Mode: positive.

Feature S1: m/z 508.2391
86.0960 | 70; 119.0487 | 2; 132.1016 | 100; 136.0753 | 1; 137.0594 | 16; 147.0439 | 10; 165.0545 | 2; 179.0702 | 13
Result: Formula only (level 4): ion C22H38NO12+; adduct uncertain. RT = 2.7 min.
Peak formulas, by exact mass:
137.0594 C8H9O2+
147.0439 C9H7O2+
179.0702 C10H11O3+

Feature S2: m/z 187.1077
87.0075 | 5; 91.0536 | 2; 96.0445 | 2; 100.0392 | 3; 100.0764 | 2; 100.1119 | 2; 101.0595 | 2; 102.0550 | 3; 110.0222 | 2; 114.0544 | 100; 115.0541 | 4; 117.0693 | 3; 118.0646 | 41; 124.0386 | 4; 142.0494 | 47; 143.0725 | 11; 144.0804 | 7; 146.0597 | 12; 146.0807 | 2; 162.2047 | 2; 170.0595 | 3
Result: The ion is C8H15N2O3+. (p = 0.98). RT = 2.7 min.
Peak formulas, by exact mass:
87.0075 C3H3O3+
114.0544 C5H8NO2+ (loss of C3H7NO)
142.0494 C6H8NO3+ (loss of C2H7N)

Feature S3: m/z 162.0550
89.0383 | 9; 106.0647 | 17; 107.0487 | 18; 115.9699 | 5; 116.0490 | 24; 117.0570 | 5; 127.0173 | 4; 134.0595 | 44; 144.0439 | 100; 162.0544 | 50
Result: Likely formula C9H7NO2 ([M+H]+, ion C9H8NO2+). Likely class: Quinolines and derivatives. (p = 0.95). RT = 2.7 min.
Peak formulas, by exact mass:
89.0383 C7H5+ (loss of C2H3NO2)
106.0647 C7H8N+ (loss of C2O2)
107.0487 C7H7O+ (loss of C2HNO)
116.0490 C8H6N+ (loss of CH2O2)
134.0595 C8H8NO+ (loss of CO)
144.0439 C9H6NO+ (loss of H2O)
162.0544 precursor
Candidates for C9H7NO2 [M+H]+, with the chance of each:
Quinoline-4,8-diol, Oc1ccnc2c(O)cccc12, p=0.06
quinoline-2,6-diol, Oc1ccc2nc(O)ccc2c1, p=0.05
1,5-isoquinolinediol, O=c1[nH]ccc2c(O)cccc12, p=0.04
4,6-Dihydroxyquinoline, O=c1cc[nH]c2ccc(O)cc12, p=0.04
other, p=0.81

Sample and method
Species: Sorghum bicolor
Instrument: Orbitrap Fusion
Sample metadata: material: root; strain: accession PI29; method: HSS T3 reversed-phase LC, positive ESI, Orbitrap Fusion
Title: Sorghum Root Metabolomics
